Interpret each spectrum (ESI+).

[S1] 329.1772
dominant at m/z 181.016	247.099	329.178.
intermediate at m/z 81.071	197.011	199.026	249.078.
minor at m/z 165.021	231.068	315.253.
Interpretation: No annotation. Observed at 943 s.

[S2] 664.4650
dominant at m/z 57.071 [C4H9+]	87.045 [C4H7O2+]	89.060 [C4H9O2+]	133.087 [C6H13O3+]	277.216 [C18H29O2+].
intermediate at m/z 121.065 [C8H9O+]	131.071 [C6H11O3+]	149.097 [C10H13O+]	165.091 [C10H13O2+]	177.112 [C8H17O4+]	233.190 [C16H25O+]	415.906	438.421	501.958	664.461 [C34H66NO11+ precursor].
minor at m/z 82.975	107.944	108.993	124.132.
Interpretation: Likely formula C34H62O11 ([M+NH4]+, ion C34H66NO11+). Confidence 0.96. Observed at 936 s.
Chance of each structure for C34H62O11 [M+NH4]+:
  Oxtoxynol-10, CC(C)(C)CC(C)(C)c1ccc(OCCOCCOCCOCCOCCOCCOCCOCCOCCOCCO)cc1, p=0.48
  CCCCCCCCc1ccc(OCCOCCOCCOCCOCCOCCOCCOCCOCCOCCO)cc1, p=0.10
  other, p=0.42

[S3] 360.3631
dominant at m/z 91.055 [C7H7+]	268.301 [C18H38N+ loss of C7H8]	360.363 [C25H46N+ precursor].
intermediate at m/z 58.066 [C3H8N+].
Interpretation: [M]+ of C25H46N: Cetalkonium, CCCCCCCCCCCCCCCC[N+](C)(C)Cc1ccccc1, or an isomer much like it. Confidence 0.97. Observed at 1025 s.
Chance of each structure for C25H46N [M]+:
  Cetalkonium, CCCCCCCCCCCCCCCC[N+](C)(C)Cc1ccccc1, p=0.97
  other, p=0.03

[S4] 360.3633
dominant at m/z 91.055 [C7H7+]	268.301 [C18H38N+ loss of C7H8]	360.363 [C25H46N+ precursor].
intermediate at m/z 58.066 [C3H8N+].
minor at m/z 70.066 [C4H8N+]	119.086 [C9H11+]	130.049	181.962	198.023	299.740.
Interpretation: [M]+ of C25H46N: Cetalkonium, CCCCCCCCCCCCCCCC[N+](C)(C)Cc1ccccc1, or an isomer much like it. Class: Benzene and substituted derivatives. Confidence 0.95. Observed at 1005 s.
Chance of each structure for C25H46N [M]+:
  Cetalkonium, CCCCCCCCCCCCCCCC[N+](C)(C)Cc1ccccc1, p=0.95
  other, p=0.05

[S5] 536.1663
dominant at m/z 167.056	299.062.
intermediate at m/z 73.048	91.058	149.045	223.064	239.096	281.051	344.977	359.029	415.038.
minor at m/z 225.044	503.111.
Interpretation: Unknown. Observed at 1120 s.

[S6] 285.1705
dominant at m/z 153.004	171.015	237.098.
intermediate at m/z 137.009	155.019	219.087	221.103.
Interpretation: No annotation. Observed at 942 s.

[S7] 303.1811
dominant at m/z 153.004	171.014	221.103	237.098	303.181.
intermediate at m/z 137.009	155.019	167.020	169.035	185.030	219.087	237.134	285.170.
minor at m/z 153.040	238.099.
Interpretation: Unassigned. Observed at 942 s.

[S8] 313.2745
dominant at m/z 57.071 [C4H9+]	69.071 [C5H9+]	71.086 [C5H11+]	81.071 [C6H9+]	83.086 [C6H11+]	85.066 [C5H9O+]	95.086 [C7H11+]	97.102 [C7H13+]	99.081 [C6H11O+]	109.102 [C8H13+]	111.117 [C8H15+]	245.227 [C18H29+ loss of CH8O3]	263.238 [C18H31O+ loss of CH6O2]	299.259 [C18H35O3+ loss of CH2].
intermediate at m/z 55.055 [C4H7+]	67.055 [C5H7+]	71.050 [C4H7O+]	85.102 [C6H13+]	111.081 [C7H11O+]	113.097 [C7H13O+]	121.102 [C9H13+]	123.117 [C9H15+]	147.117 [C11H15+]	149.133 [C11H17+]	161.133 [C12H17+]	163.148 [C12H19+]	175.149	253.253 [C17H33O+ loss of C2H4O2].
Interpretation: The ion is C19H37O3+. Class: Fatty Acyls. Confidence 1.00. Observed at 958 s.

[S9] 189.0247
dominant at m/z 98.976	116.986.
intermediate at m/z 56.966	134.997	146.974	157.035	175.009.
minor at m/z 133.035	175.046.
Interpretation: Unknown. Observed at 1239 s.

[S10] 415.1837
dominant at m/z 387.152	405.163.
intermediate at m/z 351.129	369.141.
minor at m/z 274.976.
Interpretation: No annotation. Observed at 1234 s.

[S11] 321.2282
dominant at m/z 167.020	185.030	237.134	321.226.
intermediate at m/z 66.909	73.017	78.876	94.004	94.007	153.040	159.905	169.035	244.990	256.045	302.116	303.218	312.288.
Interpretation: No annotation. Observed at 972 s.

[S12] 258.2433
dominant at m/z 230.248 [C14H32NO+ loss of CO]	240.233 [C15H30NO+ loss of H2O]	258.243 [C15H32NO2+ precursor].
intermediate at m/z 57.071 [C4H9+]	58.066 [C3H8N+]	62.061 [C2H8NO+]	71.086 [C5H11+]	72.045 [C3H6NO+]	212.238 [C14H30N+ loss of CH2O2].
minor at m/z 85.102 [C6H13+].
Interpretation: Likely formula C15H31NO2 ([M+H]+, ion C15H32NO2+). Class: Carboxylic acids and derivatives. Confidence 0.93. Observed at 931 s.
Chance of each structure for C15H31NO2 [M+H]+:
  CCCCCCCCCCCCN(C=O)CCO (in silico), p=0.20
  other, p=0.80

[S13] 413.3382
dominant at m/z 70.066 [C4H8N+]	115.087 [C5H11N2O+].
intermediate at m/z 116.071 [C5H10NO2+]	377.318 [C23H41N2O2+ loss of 2 H2O]	395.328 [C23H43N2O3+ loss of H2O]	413.338 [C23H45N2O4+ precursor].
minor at m/z 141.066 [C6H9N2O2+].
Interpretation: Likely formula C23H44N2O4 ([M+H]+, ion C23H45N2O4+). Confidence 0.96. Observed at 937 s.

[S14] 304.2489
dominant at m/z 58.066	69.071 [C5H9+]	91.055 [C7H7+]	111.117 [C8H15+]	212.238 [C14H30N+ loss of C2H4O4].
intermediate at m/z 157.926	169.035	185.030	186.030	199.170 [C12H23O2+]	238.136.
minor at m/z 88.091	91.935	98.976	186.018	249.959.
Interpretation: The ion is C16H34NO4+. Confidence 0.99. Observed at 924 s.

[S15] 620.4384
dominant at m/z 57.071 [C4H9+]	87.045 [C4H7O2+]	89.060 [C4H9O2+]	121.065 [C8H9O+]	133.086 [C6H13O3+]	165.091 [C10H13O2+]	233.190 [C16H25O+]	277.217 [C18H29O2+].
intermediate at m/z 147.081 [C10H11O+]	177.113 [C8H17O4+]	215.895	321.243 [C20H33O3+]	491.290	527.629	603.411 [C32H59O10+ loss of NH3]	620.443 [C32H62NO10+ precursor].
minor at m/z 56.989	179.127	195.042	244.221	346.361	475.537	532.490	578.195	579.329.
Interpretation: Likely formula C32H58O10 ([M+NH4]+, ion C32H62NO10+). Confidence 0.97. Observed at 935 s.
Chance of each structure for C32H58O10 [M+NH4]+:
  Igepal CA, CC(C)(C)CC(C)(C)c1ccc(OCCOCCOCCOCCOCCOCCOCCOCCOCCO)cc1, p=0.48
  CCCCCCCCc1ccc(OCCOCCOCCOCCOCCOCCOCCOCCOCCO)cc1, p=0.10
  other, p=0.42

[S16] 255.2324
dominant at m/z 55.055 [C4H7+]	57.071 [C4H9+]	67.055 [C5H7+]	69.071 [C5H9+]	71.086 [C5H11+]	81.071 [C6H9+]	83.086 [C6H11+]	85.102 [C6H13+]	93.071 [C7H9+]	95.086 [C7H11+]	97.065 [C6H9O+]	97.102 [C7H13+]	107.086 [C8H11+]	109.102 [C8H13+]	121.102 [C9H13+]	123.117 [C9H15+]	125.097 [C8H13O+]	135.117 [C10H15+]	149.133	153.128 [C10H17O+]	163.148	219.211 [C16H27+ loss of 2 H2O]	237.222 [C16H29O+ loss of H2O].
intermediate at m/z 79.055 [C6H7+]	85.066 [C5H9O+]	111.081 [C7H11O+]	111.117 [C8H15+]	139.112 [C9H15O+].
Interpretation: The ion is C16H31O2+. Class: Fatty Acyls. Confidence 1.00. Observed at 987 s.

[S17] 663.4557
dominant at m/z 383.141 [C22H24O4P+]	439.204 [C26H32O4P+]	495.268 [C30H40O4P+]	551.330 [C34H48O4P+]	607.392 [C38H56O4P+ loss of C4H8].
intermediate at m/z 57.071	110.126	114.053	221.944	243.774	327.078	336.723	477.727	478.501	541.065	574.054	594.968	663.454 [C42H64O4P+ precursor].
minor at m/z 57.029	67.935	172.973.
Interpretation: Tentative: Tris(2,4-di-tert-butylphenyl)phosphate (C42H63O4P, [M+H]+), CC(C)(C)c1ccc(OP(=O)(Oc2ccc(C(C)(C)C)cc2C(C)(C)C)Oc2ccc(C(C)(C)C)cc2C(C)(C)C)c(C(C)(C)C)c1, or a close isomer. (Organic acids and derivatives > Organic phosphoric acids and derivatives). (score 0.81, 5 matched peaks). Observed at 1047 s.

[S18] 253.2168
dominant at m/z 95.086 [C7H11+]	225.222 [C15H29O+ loss of CO].
intermediate at m/z 57.071 [C4H9+]	67.055 [C5H7+]	69.071 [C5H9+]	71.050 [C4H7O+]	71.086 [C5H11+]	81.071 [C6H9+]	83.086 [C6H11+]	97.102 [C7H13+]	109.102 [C8H13+]	123.117 [C9H15+]	239.095.
Interpretation: The ion is C16H29O2+. Class: Fatty Acyls. Confidence 1.00. Observed at 953 s.

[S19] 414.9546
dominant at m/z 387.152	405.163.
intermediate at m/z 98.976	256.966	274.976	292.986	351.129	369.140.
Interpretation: Not annotated. Observed at 1238 s.

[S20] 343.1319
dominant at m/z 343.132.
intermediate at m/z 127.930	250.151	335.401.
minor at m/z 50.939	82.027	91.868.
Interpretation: Not annotated. Observed at 1160 s.

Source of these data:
Organism or sample type: Pseudomonas putida
Acquired on: Q Exactive
Preparation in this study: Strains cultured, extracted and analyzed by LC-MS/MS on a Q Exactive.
This injection: strain: PC2
Study: Tiny Earth JGI strains Batch 1
Repository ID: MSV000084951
